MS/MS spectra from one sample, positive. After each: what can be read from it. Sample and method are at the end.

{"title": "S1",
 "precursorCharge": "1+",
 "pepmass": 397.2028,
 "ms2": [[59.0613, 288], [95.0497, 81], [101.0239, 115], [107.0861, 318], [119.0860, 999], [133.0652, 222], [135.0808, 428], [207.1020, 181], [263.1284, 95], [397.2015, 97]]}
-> Ion formula probably C24H29O5+. RT 2.8 min.
Fragment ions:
- 95.0497 C6H7O+
- 101.0239 C4H5O3+
- 107.0861 C8H11+
- 119.0860 C9H11+
- 133.0652 C9H9O+
- 135.0808 C9H11O+
- 207.1020 C12H15O3+ (C12H14O2 lost)
- 263.1284 C15H19O4+ (C9H10O lost)
- 397.2015 C24H29O5+ (precursor)

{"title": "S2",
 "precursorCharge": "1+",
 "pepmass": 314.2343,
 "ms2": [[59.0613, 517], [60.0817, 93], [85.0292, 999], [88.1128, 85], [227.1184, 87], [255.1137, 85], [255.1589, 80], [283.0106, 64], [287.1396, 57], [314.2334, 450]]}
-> CAR 10:1, C17H31NO4, [M+H]+; acylcarnitine by its class-specific fragments. RT 1.8 min.
Fragment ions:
- 60.0817 C3H10N+
- 85.0292 C4H5O2+
- 88.1128 C5H14N+
- 255.1589 C14H23O4+ (C3H9N lost)
- 314.2334 C17H32NO4+ (precursor)

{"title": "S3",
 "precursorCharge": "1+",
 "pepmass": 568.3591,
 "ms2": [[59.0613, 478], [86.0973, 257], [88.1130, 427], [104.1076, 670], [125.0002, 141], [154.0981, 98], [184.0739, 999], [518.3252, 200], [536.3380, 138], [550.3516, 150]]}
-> C27H55NO9P+; most likely C27H54NO9P as [M+H]+. No structure assigned. RT 2.0 min.
Candidates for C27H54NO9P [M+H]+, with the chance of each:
- 14% COC(=O)CCCCCCCCCCCCCCCCC(=O)OCC(O)COP(=O)([O-])OCC[N+](C)(C)C (in silico)
- 86% something else
Fragment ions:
- 86.0973 C5H12N+
- 88.1130 C5H14N+
- 104.1076 C5H14NO+
- 125.0002 C2H6O4P+
- 184.0739 C5H15NO4P+
- 518.3252 C26H49NO7P+ (CH6O2 lost)
- 536.3380 C26H51NO8P+ (CH4O lost)
- 550.3516 C27H53NO8P+ (H2O lost)

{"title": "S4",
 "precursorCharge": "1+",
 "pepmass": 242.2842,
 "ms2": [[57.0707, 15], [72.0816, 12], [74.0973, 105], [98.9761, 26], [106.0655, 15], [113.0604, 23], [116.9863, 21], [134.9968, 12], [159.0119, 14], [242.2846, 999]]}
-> The ion is C16H36N+. RT 2.2 min.
Fragment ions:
- 57.0707 C4H9+ (C12H27N lost)
- 72.0816 C4H10N+ (C12H26 lost)
- 74.0973 C4H12N+ (C12H24 lost)
- 242.2846 C16H36N+ (precursor)

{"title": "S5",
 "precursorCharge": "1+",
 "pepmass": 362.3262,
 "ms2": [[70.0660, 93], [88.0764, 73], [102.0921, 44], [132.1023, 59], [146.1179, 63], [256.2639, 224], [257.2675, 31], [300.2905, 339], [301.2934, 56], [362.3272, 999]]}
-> The ion is C20H44NO4+. RT 2.1 min.
Fragment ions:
- 70.0660 C4H8N+
- 88.0764 C4H10NO+
- 102.0921 C5H12NO+
- 132.1023 C6H14NO2+
- 146.1179 C7H16NO2+
- 256.2639 C16H34NO+ (C4H10O3 lost)
- 300.2905 C18H38NO2+ (C2H6O2 lost)
- 362.3272 C20H44NO4+ (precursor)

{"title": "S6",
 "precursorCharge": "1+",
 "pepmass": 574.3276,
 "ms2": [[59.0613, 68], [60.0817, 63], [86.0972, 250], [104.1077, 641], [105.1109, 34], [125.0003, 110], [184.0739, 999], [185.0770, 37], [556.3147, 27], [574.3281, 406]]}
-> The ion is C26H54ClNO8P+. RT 2.1 min.
Candidates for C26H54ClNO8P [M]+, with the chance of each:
- 14% CCCCCCCCC(O)C(Cl)CCCCCCCC(=O)OC(CO)CO[P+]([O-])(O)OCC[N+](C)(C)C
- 86% something else
Fragment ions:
- 60.0817 C3H10N+
- 86.0972 C5H12N+
- 104.1077 C5H14NO+
- 574.3281 C26H54ClNO8P+ (precursor)

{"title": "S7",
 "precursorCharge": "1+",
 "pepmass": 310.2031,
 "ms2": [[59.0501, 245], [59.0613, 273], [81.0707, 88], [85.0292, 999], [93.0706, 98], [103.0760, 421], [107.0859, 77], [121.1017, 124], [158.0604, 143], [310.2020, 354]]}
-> Lipid: CAR 10:3 (C17H27NO4, [M+H]+). RT 1.9 min.
Fragment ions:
- 59.0501 C3H7O+
- 81.0707 C6H9+
- 85.0292 C4H5O2+
- 93.0706 C7H9+
- 103.0760 C5H11O2+
- 107.0859 C8H11+
- 121.1017 C9H13+ (C8H15NO4 lost)
- 158.0604 C10H8NO+ (C7H20O3 lost)
- 310.2020 C17H28NO4+ (precursor)

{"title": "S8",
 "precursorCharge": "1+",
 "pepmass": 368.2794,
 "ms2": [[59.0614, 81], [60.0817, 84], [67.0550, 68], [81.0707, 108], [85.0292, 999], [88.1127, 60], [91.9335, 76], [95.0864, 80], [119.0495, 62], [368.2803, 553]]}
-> The ion is C21H38NO4+. Class: Fatty Acyls. RT 2.2 min.
Fragment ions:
- 60.0817 C3H10N+
- 67.0550 C5H7+
- 81.0707 C6H9+
- 85.0292 C4H5O2+
- 88.1127 C5H14N+
- 95.0864 C7H11+
- 119.0495 C8H7O+
- 368.2803 C21H38NO4+ (precursor)

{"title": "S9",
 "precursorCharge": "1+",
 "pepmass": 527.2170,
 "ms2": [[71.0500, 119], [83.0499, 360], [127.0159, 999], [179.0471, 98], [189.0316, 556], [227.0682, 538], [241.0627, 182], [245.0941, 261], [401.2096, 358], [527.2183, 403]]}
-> C22H41O10P2+; most likely C22H40O10P2 as [M+H]+. No structure assigned. RT 2.1 min.
Candidates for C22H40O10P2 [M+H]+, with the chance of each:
- 13% COP(=O)(OC)OCC(CO)(CO)COP(=O)(OC)Oc1ccc(C(C)(C)C)cc1C(C)(C)C (in silico)
- 4% COP(=O)(OC)OCC(CO)(CO)COP(=O)(OC)Oc1c(C(C)(C)C)cccc1C(C)(C)C (in silico)
- 83% something else
Fragment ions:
- 71.0500 C4H7O+
- 83.0499 C5H7O+
- 127.0159 C2H8O4P+
- 179.0471 C6H12O4P+
- 189.0316 C7H10O4P+
- 227.0682 C7H16O6P+
- 241.0627 C11H14O4P+
- 245.0941 C11H18O4P+
- 401.2096 C20H34O6P+ (C2H7O4P lost)
- 527.2183 C22H41O10P2+ (precursor)

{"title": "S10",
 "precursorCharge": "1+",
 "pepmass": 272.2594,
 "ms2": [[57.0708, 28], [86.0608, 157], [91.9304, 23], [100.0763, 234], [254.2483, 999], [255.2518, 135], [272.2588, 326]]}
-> C16H34NO2+; most likely C16H33NO2 as [M+H]+. No structure assigned. RT 2.7 min.
Candidates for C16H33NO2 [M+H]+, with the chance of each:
- 11% CCCCCCCCCCCCN1CCOC(O)C1 (in silico)
- 89% something else
Fragment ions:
- 86.0608 C4H8NO+ (C12H26O lost)
- 100.0763 C5H10NO+ (C11H24O lost)
- 254.2483 C16H32NO+ (H2O lost)
- 272.2588 C16H34NO2+ (precursor)

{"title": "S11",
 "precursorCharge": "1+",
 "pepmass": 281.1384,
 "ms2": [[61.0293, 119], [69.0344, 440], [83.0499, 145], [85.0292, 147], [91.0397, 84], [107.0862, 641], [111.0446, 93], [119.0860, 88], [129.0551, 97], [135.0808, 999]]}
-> The ion is C15H21O5+. RT 2.1 min.
Candidates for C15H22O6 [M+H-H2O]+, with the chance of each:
- 27% Cc1ccc(C2OC(CO)C(O)C(C(O)CO)O2)cc1C
- 9% Cc1ccc(C2OCC(O)C(C(O)C(O)CO)O2)cc1C
- 7% Cc1ccc(C2OCC(O)C(C(O)C(O)CO)O2)c(C)c1
- 57% something else
Fragment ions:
- 61.0293 C2H5O2+
- 69.0344 C4H5O+
- 83.0499 C5H7O+ (C10H14O4 lost)
- 85.0292 C4H5O2+ (C11H16O3 lost)
- 91.0397 C3H7O3+ (C12H14O2 lost)
- 107.0862 C8H11+ (C7H10O5 lost)
- 111.0446 C6H7O2+ (C9H14O3 lost)
- 119.0860 C9H11+ (C6H10O5 lost)
- 129.0551 C6H9O3+ (C9H12O2 lost)
- 135.0808 C9H11O+ (C6H10O4 lost)

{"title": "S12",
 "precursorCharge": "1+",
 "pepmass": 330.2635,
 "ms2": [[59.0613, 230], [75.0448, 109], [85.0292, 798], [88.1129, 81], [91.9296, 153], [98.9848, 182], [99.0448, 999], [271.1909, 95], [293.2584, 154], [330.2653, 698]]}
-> acylcarnitine; CAR 11:0; C18H35NO4; [M+H]+. RT 2.0 min.
Fragment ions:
- 75.0448 C3H7O2+
- 85.0292 C4H5O2+
- 88.1129 C5H14N+
- 99.0448 C5H7O2+
- 271.1909 C15H27O4+ (C3H9N lost)
- 330.2653 C18H36NO4+ (precursor)

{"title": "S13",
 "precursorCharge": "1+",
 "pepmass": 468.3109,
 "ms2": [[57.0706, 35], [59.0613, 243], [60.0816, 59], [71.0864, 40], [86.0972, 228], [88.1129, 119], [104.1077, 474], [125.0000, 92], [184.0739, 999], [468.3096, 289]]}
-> Fragments are those of a lysophosphatidylcholine. Mass fits LPC 14:0, C22H46NO7P, as [M+H]+. RT 2.7 min.
Fragment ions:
- 60.0816 C3H10N+
- 71.0864 C5H11+
- 86.0972 C5H12N+
- 88.1129 C5H14N+
- 104.1077 C5H14NO+
- 125.0000 C2H6O4P+
- 184.0739 C5H15NO4P+
- 468.3096 C22H47NO7P+ (precursor)

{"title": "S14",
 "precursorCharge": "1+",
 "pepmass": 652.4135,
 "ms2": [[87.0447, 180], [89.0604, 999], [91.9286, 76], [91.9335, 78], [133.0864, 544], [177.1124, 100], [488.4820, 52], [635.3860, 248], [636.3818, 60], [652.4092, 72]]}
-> Formula C28H58O15, ion [M+NH4]+. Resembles HO-PEG14-OH (OCCOCCOCCOCCOCCOCCOCCOCCOCCOCCOCCOCCOCCOCCO) but not peak for peak; possibly an isomer. RT 1.7 min.
Fragment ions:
- 87.0447 C4H7O2+
- 89.0604 C4H9O2+
- 133.0864 C6H13O3+
- 177.1124 C8H17O4+
- 635.3860 C28H59O15+ (NH3 lost)
- 652.4092 C28H62NO15+ (precursor)

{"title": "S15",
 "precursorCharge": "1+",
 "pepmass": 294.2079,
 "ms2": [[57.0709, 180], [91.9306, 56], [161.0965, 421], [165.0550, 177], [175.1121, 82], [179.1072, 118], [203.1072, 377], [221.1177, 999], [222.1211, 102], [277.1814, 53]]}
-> The ion is C17H28NO3+. Class: Benzene and substituted derivatives. RT 2.6 min.
Fragment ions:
- 57.0709 C4H9+
- 161.0965 C11H13O+ (C6H15NO2 lost)
- 165.0550 C9H9O3+ (C8H19N lost)
- 175.1121 C12H15O+ (C5H13NO2 lost)
- 179.1072 C11H15O2+ (C6H13NO lost)
- 221.1177 C13H17O3+ (C4H11N lost)
- 277.1814 C17H25O3+ (NH3 lost)

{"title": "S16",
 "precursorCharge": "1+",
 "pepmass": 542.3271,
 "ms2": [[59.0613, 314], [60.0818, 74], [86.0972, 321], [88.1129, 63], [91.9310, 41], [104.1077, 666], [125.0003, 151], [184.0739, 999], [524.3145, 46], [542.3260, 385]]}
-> [M+H]+ of LPC 20:5, C28H48NO7P (rule-based lipid annotation). RT 2.7 min.
Fragment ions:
- 60.0818 C3H10N+
- 86.0972 C5H12N+
- 88.1129 C5H14N+
- 104.1077 C5H14NO+
- 125.0003 C2H6O4P+
- 184.0739 C5H15NO4P+
- 524.3145 C28H47NO6P+ (H2O lost)
- 542.3260 C28H49NO7P+ (precursor)

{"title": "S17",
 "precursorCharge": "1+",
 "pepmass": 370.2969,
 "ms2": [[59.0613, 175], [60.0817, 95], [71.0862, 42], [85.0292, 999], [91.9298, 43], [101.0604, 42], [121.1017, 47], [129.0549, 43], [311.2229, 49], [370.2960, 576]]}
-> acylcarnitine; CAR 14:1; C21H39NO4; [M+H]+. Double-bond position and branching are not determined. RT 2.5 min.
Fragment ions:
- 60.0817 C3H10N+
- 71.0862 C5H11+
- 85.0292 C4H5O2+
- 101.0604 C5H9O2+
- 121.1017 C9H13+
- 129.0549 C6H9O3+
- 311.2229 C18H31O4+ (C3H9N lost)
- 370.2960 C21H40NO4+ (precursor)

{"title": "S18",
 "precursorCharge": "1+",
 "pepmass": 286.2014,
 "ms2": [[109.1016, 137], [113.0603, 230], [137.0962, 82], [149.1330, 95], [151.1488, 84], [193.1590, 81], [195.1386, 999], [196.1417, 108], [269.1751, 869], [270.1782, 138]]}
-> The ion is C15H28NO4+. RT 2.3 min.
Fragment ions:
- 109.1016 C8H13+ (C7H15NO4 lost)
- 113.0603 C6H9O2+ (C9H19NO2 lost)
- 137.0962 C9H13O+ (C6H15NO3 lost)
- 149.1330 C11H17+ (C4H11NO4 lost)
- 151.1488 C11H19+ (C4H9NO4 lost)
- 193.1590 C13H21O+ (C2H7NO3 lost)
- 195.1386 C12H19O2+ (C3H9NO2 lost)
- 269.1751 C15H25O4+ (NH3 lost)

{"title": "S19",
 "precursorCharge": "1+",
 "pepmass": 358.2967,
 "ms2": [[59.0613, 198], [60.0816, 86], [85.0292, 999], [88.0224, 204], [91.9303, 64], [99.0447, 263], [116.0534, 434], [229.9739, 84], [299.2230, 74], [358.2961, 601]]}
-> Lipid: CAR 13:0 (C20H39NO4, [M+H]+). RT 2.5 min.
Fragment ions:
- 60.0816 C3H10N+
- 85.0292 C4H5O2+
- 99.0447 C5H7O2+
- 299.2230 C17H31O4+ (C3H9N lost)
- 358.2961 C20H40NO4+ (precursor)

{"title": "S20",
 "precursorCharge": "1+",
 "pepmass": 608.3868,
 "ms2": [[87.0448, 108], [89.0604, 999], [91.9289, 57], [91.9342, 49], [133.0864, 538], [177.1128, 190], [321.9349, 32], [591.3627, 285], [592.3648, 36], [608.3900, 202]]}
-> Level 3: C26H54O14 | [M+NH4]+ | HO-PEG13-OH or isomer | OCCOCCOCCOCCOCCOCCOCCOCCOCCOCCOCCOCCOCCO. RT 1.7 min.
Fragment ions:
- 87.0448 C4H7O2+
- 89.0604 C4H9O2+
- 133.0864 C6H13O3+
- 177.1128 C8H17O4+
- 608.3900 C26H58NO14+ (precursor)

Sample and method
Organism: Homo sapiens
Acquired on: Q-Exactive
Preparation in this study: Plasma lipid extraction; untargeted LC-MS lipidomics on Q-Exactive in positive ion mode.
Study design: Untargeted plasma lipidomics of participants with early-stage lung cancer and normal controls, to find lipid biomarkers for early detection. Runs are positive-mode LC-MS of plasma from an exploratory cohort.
This injection: material: plasma; method: positive mode LC-MS, Q-Exactive; clinical group: normal control
Study: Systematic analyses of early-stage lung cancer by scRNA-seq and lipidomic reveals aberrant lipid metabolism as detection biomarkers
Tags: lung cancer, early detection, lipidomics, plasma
